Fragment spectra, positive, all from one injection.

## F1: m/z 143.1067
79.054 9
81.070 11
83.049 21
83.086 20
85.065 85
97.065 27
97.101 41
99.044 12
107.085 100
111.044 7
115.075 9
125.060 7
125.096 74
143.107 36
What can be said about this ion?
Likely formula C8H14O2 ([M+H]+, ion C8H15O2+). Confidence 0.80. RT = 1.0 min.
Peak formulas, by exact mass: 79.054 = C6H7+ (loss of C2H8O2) | 81.070 = C6H9+ (loss of C2H6O2) | 83.049 = C5H7O+ (loss of C3H8O) | 83.086 = C6H11+ (loss of C2H4O2) | 85.065 = C5H9O+ (loss of C3H6O) | 97.065 = C6H9O+ (loss of C2H6O) | 97.101 = C7H13+ (loss of CH2O2) | 99.044 = C5H7O2+ (loss of C3H8) | 107.085 = C8H11+ (loss of 2 H2O) | 115.075 = C6H11O2+ (loss of C2H4) | 125.096 = C8H13O+ (loss of H2O) | 143.107 = C8H15O2+ (precursor)

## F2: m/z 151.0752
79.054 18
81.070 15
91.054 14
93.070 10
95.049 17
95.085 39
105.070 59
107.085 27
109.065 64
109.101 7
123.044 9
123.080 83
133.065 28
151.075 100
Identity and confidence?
Composition C9H11O2+; not identified further. Confidence 1.00. RT = 1.1 min.
Peak formulas, by exact mass: 79.054 = C6H7+ (loss of C3H4O2) | 81.070 = C6H9+ (loss of C3H2O2) | 91.054 = C7H7+ (loss of C2H4O2) | 93.070 = C7H9+ (loss of C2H2O2) | 95.049 = C6H7O+ (loss of C3H4O) | 95.085 = C7H11+ (loss of C2O2) | 105.070 = C8H9+ (loss of CH2O2) | 107.085 = C8H11+ (loss of CO2) | 109.065 = C7H9O+ (loss of C2H2O) | 123.044 = C7H7O2+ (loss of C2H4) | 133.065 = C9H9O+ (loss of H2O) | 151.075 = C9H11O2+ (precursor)

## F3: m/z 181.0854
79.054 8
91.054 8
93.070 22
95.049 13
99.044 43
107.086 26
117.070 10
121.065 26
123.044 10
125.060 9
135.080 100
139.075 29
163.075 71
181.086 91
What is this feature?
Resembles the [M+H-H2O]+ spectrum of 3,4-dihydroxyphenylglycol (OCC(O)c1ccc(O)c(O)c1, m/z 153.0546); the precursor differs by +C2H4. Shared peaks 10, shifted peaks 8. Ion formula C10H13O3+. The formula is firmer than the structure. RT = 1.1 min.
Peak formulas, by exact mass: 79.054 = C6H7+ | 93.070 = C7H9+ (loss of C3H4O3) | 95.049 = C6H7O+ (loss of C4H6O2) | 107.086 = C8H11+ (loss of C2H2O3) | 121.065 = C8H9O+ (loss of C2H4O2) | 123.044 = C7H7O2+ (loss of C3H6O) | 125.060 = C7H9O2+ (loss of C3H4O) | 135.080 = C9H11O+ (loss of CH2O2) | 139.075 = C8H11O2+ (loss of C2H2O) | 163.075 = C10H11O2+ (loss of H2O) | 181.086 = C10H13O3+ (precursor)

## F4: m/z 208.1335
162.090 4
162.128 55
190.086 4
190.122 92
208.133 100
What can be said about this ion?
Composition C12H18NO2+; not identified further. Confidence 1.00. RT = 1.1 min.
Peak formulas, by exact mass: 162.090 = C10H12NO+ (loss of C2H6O) | 162.128 = C11H16N+ (loss of CH2O2) | 190.122 = C12H16NO+ (loss of H2O) | 208.133 = C12H18NO2+ (precursor)

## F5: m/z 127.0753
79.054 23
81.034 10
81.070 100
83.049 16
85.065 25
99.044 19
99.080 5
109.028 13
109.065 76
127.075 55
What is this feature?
Composition C7H11O2+; not identified further. Confidence 1.00. RT = 1.1 min.
Peak formulas, by exact mass: 79.054 = C6H7+ (loss of CH4O2) | 81.034 = C5H5O+ (loss of C2H6O) | 81.070 = C6H9+ (loss of CH2O2) | 83.049 = C5H7O+ (loss of C2H4O) | 85.065 = C5H9O+ (loss of C2H2O) | 99.044 = C5H7O2+ (loss of C2H4) | 99.080 = C6H11O+ (loss of CO) | 109.065 = C7H9O+ (loss of H2O) | 127.075 = C7H11O2+ (precursor)

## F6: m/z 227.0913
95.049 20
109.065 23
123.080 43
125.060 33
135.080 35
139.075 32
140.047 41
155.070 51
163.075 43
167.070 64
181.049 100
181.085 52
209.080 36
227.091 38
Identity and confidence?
Composition C11H15O5+; not identified further. Confidence 1.00. RT = 1.2 min.
Peak formulas, by exact mass: 95.049 = C6H7O+ | 109.065 = C7H9O+ | 125.060 = C7H9O2+ | 135.080 = C9H11O+ (loss of C2H4O4) | 139.075 = C8H11O2+ (loss of C3H4O3) | 140.047 = C7H8O3+• | 155.070 = C8H11O3+ (loss of C3H4O2) | 163.075 = C10H11O2+ (loss of CH2O2 + H2O) | 167.070 = C9H11O3+ (loss of C2H4O2) | 181.049 = C9H9O4+ (loss of C2H6O) | 181.085 = C10H13O3+ (loss of CH2O2) | 209.080 = C11H13O4+ (loss of H2O) | 227.091 = C11H15O5+ (precursor)

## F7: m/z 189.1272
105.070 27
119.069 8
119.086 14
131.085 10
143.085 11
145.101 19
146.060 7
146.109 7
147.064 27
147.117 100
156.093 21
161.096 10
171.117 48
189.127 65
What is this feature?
Composition C13H17O+; not identified further. Confidence 1.00. RT = 1.2 min.
Peak formulas, by exact mass: 105.070 = C8H9+ (loss of C5H8O) | 119.086 = C9H11+ (loss of C4H6O) | 131.085 = C10H11+ (loss of C3H6O) | 143.085 = C11H11+ (loss of C2H6O) | 145.101 = C11H13+ (loss of C2H4O) | 147.117 = C11H15+ (loss of C2H2O) | 156.093 = C12H12+• | 161.096 = C11H13O+ (loss of C2H4) | 171.117 = C13H15+ (loss of H2O) | 189.127 = C13H17O+ (precursor)

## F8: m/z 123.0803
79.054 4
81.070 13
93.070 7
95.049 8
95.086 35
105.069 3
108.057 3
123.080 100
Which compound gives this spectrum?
Composition C8H11O+; not identified further. Confidence 1.00. RT = 1.2 min.
Peak formulas, by exact mass: 79.054 = C6H7+ (loss of C2H4O) | 81.070 = C6H9+ (loss of C2H2O) | 93.070 = C7H9+ (loss of CH2O) | 95.049 = C6H7O+ (loss of C2H4) | 95.086 = C7H11+ (loss of CO) | 105.069 = C8H9+ (loss of H2O)

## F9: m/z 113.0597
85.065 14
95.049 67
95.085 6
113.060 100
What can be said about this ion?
Composition C6H9O2+; not identified further. Confidence 1.00. RT = 1.2 min.
Peak formulas, by exact mass: 85.065 = C5H9O+ (loss of CO) | 95.049 = C6H7O+ (loss of H2O) | 113.060 = C6H9O2+ (precursor)

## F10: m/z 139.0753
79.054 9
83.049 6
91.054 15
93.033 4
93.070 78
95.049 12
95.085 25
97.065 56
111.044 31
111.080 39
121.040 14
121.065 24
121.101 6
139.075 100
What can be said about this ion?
Composition C8H11O2+; not identified further. Confidence 1.00. RT = 1.2 min.
Peak formulas, by exact mass: 79.054 = C6H7+ (loss of C2H4O2) | 83.049 = C5H7O+ (loss of C3H4O) | 91.054 = C7H7+ (loss of CH4O2) | 93.033 = C6H5O+ (loss of C2H6O) | 93.070 = C7H9+ (loss of CH2O2) | 95.049 = C6H7O+ (loss of C2H4O) | 95.085 = C7H11+ (loss of CO2) | 97.065 = C6H9O+ (loss of C2H2O) | 111.044 = C6H7O2+ (loss of C2H4) | 111.080 = C7H11O+ (loss of CO) | 121.065 = C8H9O+ (loss of H2O) | 139.075 = C8H11O2+ (precursor)

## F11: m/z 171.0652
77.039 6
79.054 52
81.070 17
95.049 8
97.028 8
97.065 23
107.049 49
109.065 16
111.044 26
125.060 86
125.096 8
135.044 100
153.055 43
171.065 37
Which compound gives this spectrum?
Composition C8H11O4+; not identified further. Confidence 1.00. RT = 1.2 min.
Peak formulas, by exact mass: 77.039 = C6H5+ (loss of C2H6O4) | 79.054 = C6H7+ (loss of C2H4O4) | 81.070 = C6H9+ (loss of C2H2O4) | 95.049 = C6H7O+ (loss of C2H4O3) | 97.028 = C5H5O2+ (loss of C3H6O2) | 97.065 = C6H9O+ (loss of C2H2O3) | 107.049 = C7H7O+ (loss of CH2O2 + H2O) | 109.065 = C7H9O+ (loss of CH2O3) | 111.044 = C6H7O2+ (loss of C2H4O2) | 125.060 = C7H9O2+ (loss of CH2O2) | 135.044 = C8H7O2+ (loss of 2 H2O) | 153.055 = C8H9O3+ (loss of H2O) | 171.065 = C8H11O4+ (precursor)

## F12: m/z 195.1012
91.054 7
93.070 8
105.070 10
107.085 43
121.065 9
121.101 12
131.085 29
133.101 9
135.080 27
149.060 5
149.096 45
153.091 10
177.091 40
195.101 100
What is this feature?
Composition C11H15O3+; not identified further. Confidence 1.00. RT = 1.2 min.
Peak formulas, by exact mass: 91.054 = C7H7+ | 93.070 = C7H9+ | 105.070 = C8H9+ (loss of C3H6O3) | 107.085 = C8H11+ (loss of C3H4O3) | 121.065 = C8H9O+ (loss of C3H6O2) | 131.085 = C10H11+ (loss of CH2O2 + H2O) | 133.101 = C10H13+ (loss of CH2O3) | 135.080 = C9H11O+ (loss of C2H4O2) | 149.060 = C9H9O2+ (loss of C2H6O) | 149.096 = C10H13O+ (loss of CH2O2) | 153.091 = C9H13O2+ (loss of C2H2O) | 177.091 = C11H13O2+ (loss of H2O) | 195.101 = C11H15O3+ (precursor)

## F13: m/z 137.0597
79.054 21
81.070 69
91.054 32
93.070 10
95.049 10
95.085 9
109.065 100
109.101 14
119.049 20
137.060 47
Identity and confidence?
Composition C8H9O2+; not identified further. Confidence 1.00. RT = 1.2 min.
Peak formulas, by exact mass: 79.054 = C6H7+ (loss of C2H2O2) | 81.070 = C6H9+ (loss of C2O2) | 91.054 = C7H7+ (loss of CH2O2) | 93.070 = C7H9+ (loss of CO2) | 95.049 = C6H7O+ (loss of C2H2O) | 109.065 = C7H9O+ (loss of CO) | 119.049 = C8H7O+ (loss of H2O) | 137.060 = C8H9O2+ (precursor)

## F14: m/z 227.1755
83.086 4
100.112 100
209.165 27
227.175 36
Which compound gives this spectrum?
Composition C12H23N2O2+; not identified further. Confidence 1.00. RT = 1.3 min.
Peak formulas, by exact mass: 83.086 = C6H11+ | 100.112 = C6H14N+ | 209.165 = C12H21N2O+ (loss of H2O) | 227.175 = C12H23N2O2+ (precursor)

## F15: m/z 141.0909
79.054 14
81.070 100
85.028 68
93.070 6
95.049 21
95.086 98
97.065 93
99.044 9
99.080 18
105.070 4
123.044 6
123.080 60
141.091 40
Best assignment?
Composition C8H13O2+; not identified further. Confidence 1.00. RT = 1.3 min.
Peak formulas, by exact mass: 79.054 = C6H7+ (loss of C2H6O2) | 81.070 = C6H9+ (loss of C2H4O2) | 85.028 = C4H5O2+ (loss of C4H8) | 93.070 = C7H9+ (loss of CH4O2) | 95.049 = C6H7O+ (loss of C2H6O) | 95.086 = C7H11+ (loss of CH2O2) | 97.065 = C6H9O+ (loss of C2H4O) | 99.044 = C5H7O2+ (loss of C3H6) | 99.080 = C6H11O+ (loss of C2H2O) | 105.070 = C8H9+ (loss of 2 H2O) | 141.091 = C8H13O2+ (precursor)

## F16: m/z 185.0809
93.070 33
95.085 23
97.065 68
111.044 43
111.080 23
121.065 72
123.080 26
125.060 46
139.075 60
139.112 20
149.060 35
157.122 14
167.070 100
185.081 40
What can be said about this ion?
Composition C9H13O4+; not identified further. Confidence 0.97. RT = 1.3 min.
Peak formulas, by exact mass: 93.070 = C7H9+ (loss of C2H4O4) | 95.085 = C7H11+ (loss of C2H2O4) | 97.065 = C6H9O+ (loss of C3H4O3) | 111.044 = C6H7O2+ (loss of C3H6O2) | 111.080 = C7H11O+ (loss of C2H2O3) | 121.065 = C8H9O+ (loss of CH2O2 + H2O) | 125.060 = C7H9O2+ (loss of C2H4O2) | 139.075 = C8H11O2+ (loss of CH2O2) | 149.060 = C9H9O2+ (loss of 2 H2O) | 167.070 = C9H11O3+ (loss of H2O) | 185.081 = C9H13O4+ (precursor)

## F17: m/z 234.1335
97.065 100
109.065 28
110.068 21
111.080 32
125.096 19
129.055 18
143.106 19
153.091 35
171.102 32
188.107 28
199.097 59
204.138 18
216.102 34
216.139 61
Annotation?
Composition C10H20NO5+; not identified further. Confidence 0.93. RT = 1.3 min.
Peak formulas, by exact mass: 97.065 = C6H9O+ | 109.065 = C7H9O+ | 111.080 = C7H11O+ | 125.096 = C8H13O+ | 129.055 = C6H9O3+ | 143.106 = C8H15O2+ (loss of C2H5NO3) | 153.091 = C9H13O2+ (loss of CH7NO3) | 171.102 = C9H15O3+ (loss of CH5NO2) | 199.097 = C10H15O4+ (loss of H2O + NH3)

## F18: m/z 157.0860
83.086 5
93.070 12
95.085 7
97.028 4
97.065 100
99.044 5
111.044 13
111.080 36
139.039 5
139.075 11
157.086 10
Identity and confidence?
Composition C8H13O3+; not identified further. Confidence 1.00. RT = 1.4 min.
Peak formulas, by exact mass: 83.086 = C6H11+ (loss of C2H2O3) | 93.070 = C7H9+ (loss of CH2O2 + H2O) | 95.085 = C7H11+ (loss of CH2O3) | 97.028 = C5H5O2+ (loss of C3H8O) | 97.065 = C6H9O+ (loss of C2H4O2) | 99.044 = C5H7O2+ (loss of C3H6O) | 111.044 = C6H7O2+ (loss of C2H6O) | 111.080 = C7H11O+ (loss of CH2O2) | 139.075 = C8H11O2+ (loss of H2O) | 157.086 = C8H13O3+ (precursor)

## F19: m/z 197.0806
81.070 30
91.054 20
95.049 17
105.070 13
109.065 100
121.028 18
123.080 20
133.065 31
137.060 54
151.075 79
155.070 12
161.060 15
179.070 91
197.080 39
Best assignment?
Composition C10H13O4+; not identified further. Confidence 1.00. RT = 1.4 min.
Peak formulas, by exact mass: 81.070 = C6H9+ | 91.054 = C7H7+ | 95.049 = C6H7O+ | 105.070 = C8H9+ (loss of C2H4O4) | 109.065 = C7H9O+ (loss of C3H4O3) | 121.028 = C7H5O2+ (loss of C3H8O2) | 133.065 = C9H9O+ (loss of CH2O2 + H2O) | 137.060 = C8H9O2+ (loss of C2H4O2) | 151.075 = C9H11O2+ (loss of CH2O2) | 155.070 = C8H11O3+ (loss of C2H2O) | 161.060 = C10H9O2+ (loss of 2 H2O) | 179.070 = C10H11O3+ (loss of H2O) | 197.080 = C10H13O4+ (precursor)

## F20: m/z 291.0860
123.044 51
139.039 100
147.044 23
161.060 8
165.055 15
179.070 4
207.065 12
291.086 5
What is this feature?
Neutral formula C15H14O6 ([M+H]+); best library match epicatechin, SMILES Oc1cc(O)cc2c1CC(O)C(c1ccc(O)c(O)c1)O2. Could also be 3`,4,4`,5,7-Pentahydroxyflavan (Oc1cc(O)c2c(c1)OC(c1ccc(O)c(O)c1)CC2O). RT = 1.4 min.
Peak formulas, by exact mass: 123.044 = C7H7O2+ | 139.039 = C7H7O3+ | 147.044 = C9H7O2+ | 161.060 = C10H9O2+ | 165.055 = C9H9O3+ | 179.070 = C10H11O3+ | 207.065 = C11H11O4+ (loss of C4H4O2) | 291.086 = C15H15O6+ (precursor)

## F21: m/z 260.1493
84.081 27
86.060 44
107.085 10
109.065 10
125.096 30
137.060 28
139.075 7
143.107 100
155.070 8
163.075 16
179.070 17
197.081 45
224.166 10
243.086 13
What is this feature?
Composition C12H22NO5+; not identified further. This ion alone may not settle the call. Confidence 0.91. RT = 1.4 min.
Peak formulas, by exact mass: 84.081 = C5H10N+ | 86.060 = C4H8NO+ | 107.085 = C8H11+ | 109.065 = C7H9O+ | 125.096 = C8H13O+ | 137.060 = C8H9O2+ | 139.075 = C8H11O2+ | 143.107 = C8H15O2+ | 155.070 = C8H11O3+ | 163.075 = C10H11O2+ (loss of C2H11NO3) | 179.070 = C10H11O3+ (loss of C2H11NO2) | 197.081 = C10H13O4+ (loss of C2H9NO)

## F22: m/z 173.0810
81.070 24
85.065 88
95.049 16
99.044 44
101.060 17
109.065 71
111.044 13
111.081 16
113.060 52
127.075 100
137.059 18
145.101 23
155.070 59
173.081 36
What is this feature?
Composition C8H13O4+; not identified further. Confidence 1.00. RT = 1.4 min.
Peak formulas, by exact mass: 81.070 = C6H9+ (loss of C2H4O4) | 85.065 = C5H9O+ (loss of C3H4O3) | 95.049 = C6H7O+ (loss of C2H6O3) | 99.044 = C5H7O2+ (loss of C3H6O2) | 101.060 = C5H9O2+ (loss of C3H4O2) | 109.065 = C7H9O+ (loss of CH2O2 + H2O) | 111.044 = C6H7O2+ (loss of C2H6O2) | 111.081 = C7H11O+ (loss of CH2O3) | 113.060 = C6H9O2+ (loss of C2H4O2) | 127.075 = C7H11O2+ (loss of CH2O2) | 137.059 = C8H9O2+ (loss of 2 H2O) | 155.070 = C8H11O3+ (loss of H2O) | 173.081 = C8H13O4+ (precursor)

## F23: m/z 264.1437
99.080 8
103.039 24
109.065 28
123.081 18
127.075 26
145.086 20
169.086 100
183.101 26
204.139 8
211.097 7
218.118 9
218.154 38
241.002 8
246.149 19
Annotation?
Likely formula C11H18O6 ([M+NH4]+, ion C11H22NO6+). Confidence 0.95. RT = 1.5 min.
Peak formulas, by exact mass: 99.080 = C6H11O+ | 103.039 = C4H7O3+ | 109.065 = C7H9O+ | 127.075 = C7H11O2+ | 145.086 = C7H13O3+ | 169.086 = C9H13O3+ (loss of C2H9NO3) | 183.101 = C10H15O3+ (loss of CH7NO3) | 211.097 = C11H15O4+ (loss of 2 H2O + NH3)

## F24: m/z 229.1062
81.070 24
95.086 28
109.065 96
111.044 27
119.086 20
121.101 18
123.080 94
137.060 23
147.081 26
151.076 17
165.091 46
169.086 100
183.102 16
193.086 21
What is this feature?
Composition C11H17O5+; not identified further. This ion alone may not settle the call. Confidence 0.94. RT = 1.5 min.
Peak formulas, by exact mass: 81.070 = C6H9+ | 95.086 = C7H11+ | 109.065 = C7H9O+ | 111.044 = C6H7O2+ | 119.086 = C9H11+ | 137.060 = C8H9O2+ (loss of C3H8O3) | 147.081 = C10H11O+ (loss of CH6O4) | 151.076 = C9H11O2+ (loss of C2H6O3) | 165.091 = C10H13O2+ (loss of CH2O2 + H2O) | 169.086 = C9H13O3+ (loss of C2H4O2) | 183.102 = C10H15O3+ (loss of CH2O2) | 193.086 = C11H13O3+ (loss of 2 H2O)

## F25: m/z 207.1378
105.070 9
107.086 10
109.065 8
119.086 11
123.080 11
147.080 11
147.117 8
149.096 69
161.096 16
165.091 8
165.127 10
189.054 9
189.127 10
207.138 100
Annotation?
Composition C13H19O2+; not identified further. Confidence 1.00. RT = 1.5 min.
Peak formulas, by exact mass: 105.070 = C8H9+ | 107.086 = C8H11+ | 109.065 = C7H9O+ (loss of C6H10O) | 119.086 = C9H11+ (loss of C4H8O2) | 147.080 = C10H11O+ (loss of C3H8O) | 147.117 = C11H15+ (loss of C2H4O2) | 149.096 = C10H13O+ (loss of C3H6O) | 161.096 = C11H13O+ (loss of C2H6O) | 165.091 = C10H13O2+ (loss of C3H6) | 165.127 = C11H17O+ (loss of C2H2O) | 189.127 = C13H17O+ (loss of H2O) | 207.138 = C13H19O2+ (precursor)

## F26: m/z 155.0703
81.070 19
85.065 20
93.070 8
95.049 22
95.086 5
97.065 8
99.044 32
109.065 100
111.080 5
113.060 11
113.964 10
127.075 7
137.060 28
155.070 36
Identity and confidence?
Composition C8H11O3+; not identified further. Confidence 0.99. RT = 1.6 min.
Peak formulas, by exact mass: 81.070 = C6H9+ (loss of C2H2O3) | 85.065 = C5H9O+ (loss of C3H2O2) | 93.070 = C7H9+ (loss of CH2O3) | 95.049 = C6H7O+ (loss of C2H4O2) | 97.065 = C6H9O+ (loss of C2H2O2) | 99.044 = C5H7O2+ (loss of C3H4O) | 109.065 = C7H9O+ (loss of CH2O2) | 111.080 = C7H11O+ (loss of CO2) | 113.060 = C6H9O2+ (loss of C2H2O) | 127.075 = C7H11O2+ (loss of CO) | 137.060 = C8H9O2+ (loss of H2O) | 155.070 = C8H11O3+ (precursor)

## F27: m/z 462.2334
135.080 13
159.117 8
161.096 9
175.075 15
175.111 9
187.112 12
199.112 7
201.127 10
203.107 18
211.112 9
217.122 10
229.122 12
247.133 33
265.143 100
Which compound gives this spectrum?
Likely formula C21H32O10 ([M+NH4]+, ion C21H36NO10+). Confidence 0.98. RT = 1.6 min.
Peak formulas, by exact mass: 135.080 = C9H11O+ | 159.117 = C12H15+ | 161.096 = C11H13O+ | 175.075 = C11H11O2+ | 175.111 = C12H15O+ | 187.112 = C13H15O+ | 199.112 = C14H15O+ | 201.127 = C14H17O+ | 203.107 = C13H15O2+ | 211.112 = C15H15O+ | 217.122 = C14H17O2+ | 229.122 = C15H17O2+ | 247.133 = C15H19O3+ | 265.143 = C15H21O4+
Possible structures for C21H32O10 [M+NH4]+ (probability): dihydrophaseic acid 4-O-glucoside, CC(C=CC1(O)C2(C)COC1(C)CC(OC1OC(CO)C(O)C(O)C1O)C2)=CC(=O)O, p=0.27 | CC1C2(OC3OC(CO)C(O)C(O)C3O)CC34CC(=O)OC3(CC(O)C4C)C1(C)CO2, p=0.05 | none of these, p=0.68

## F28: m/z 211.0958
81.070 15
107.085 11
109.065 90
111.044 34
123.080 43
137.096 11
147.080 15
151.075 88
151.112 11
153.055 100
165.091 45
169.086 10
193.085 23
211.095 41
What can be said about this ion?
Likely formula C11H14O4 ([M+H]+, ion C11H15O4+). Confidence 0.97. RT = 1.7 min.
Peak formulas, by exact mass: 81.070 = C6H9+ | 107.085 = C8H11+ | 109.065 = C7H9O+ | 111.044 = C6H7O2+ | 137.096 = C9H13O+ (loss of C2H2O3) | 147.080 = C10H11O+ (loss of CH2O2 + H2O) | 151.075 = C9H11O2+ (loss of C2H4O2) | 153.055 = C8H9O3+ (loss of C3H6O) | 165.091 = C10H13O2+ (loss of CH2O2) | 169.086 = C9H13O3+ (loss of C2H2O) | 193.085 = C11H13O3+ (loss of H2O) | 211.095 = C11H15O4+ (precursor)

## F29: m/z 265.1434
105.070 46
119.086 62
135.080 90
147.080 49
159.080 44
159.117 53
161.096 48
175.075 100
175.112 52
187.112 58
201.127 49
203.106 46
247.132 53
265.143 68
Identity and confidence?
The ion is best explained as C15H21O4+. May be an in-source fragment of F27. RT = 1.7 min.
Peak formulas, by exact mass: 105.070 = C8H9+ | 119.086 = C9H11+ | 135.080 = C9H11O+ | 147.080 = C10H11O+ | 159.080 = C11H11O+ | 159.117 = C12H15+ | 161.096 = C11H13O+ | 175.075 = C11H11O2+ (loss of C4H10O2) | 175.112 = C12H15O+ (loss of C3H6O3) | 187.112 = C13H15O+ (loss of C2H6O3) | 201.127 = C14H17O+ (loss of CH2O2 + H2O) | 203.106 = C13H15O2+ (loss of C2H6O2) | 247.132 = C15H19O3+ (loss of H2O) | 265.143 = C15H21O4+ (precursor)

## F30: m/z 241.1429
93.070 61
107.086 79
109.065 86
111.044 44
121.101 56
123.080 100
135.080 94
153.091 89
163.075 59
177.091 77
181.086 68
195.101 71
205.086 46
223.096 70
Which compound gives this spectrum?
Likely formula C13H20O4 ([M+H]+, ion C13H21O4+). Confidence 0.92. RT = 1.7 min.
Peak formulas, by exact mass: 93.070 = C7H9+ | 107.086 = C8H11+ | 109.065 = C7H9O+ | 111.044 = C6H7O2+ | 135.080 = C9H11O+ | 153.091 = C9H13O2+ (loss of C4H8O2) | 163.075 = C10H11O2+ (loss of C3H10O2) | 177.091 = C11H13O2+ (loss of C2H8O2) | 181.086 = C10H13O3+ (loss of C3H8O) | 195.101 = C11H15O3+ (loss of C2H6O)

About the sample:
Study organism: Homo sapiens
Mass spectrometer: Q Exactive
Extract: ethanol
Material: surface swab
Setting: house
Project: Homechem LCMS data
Repository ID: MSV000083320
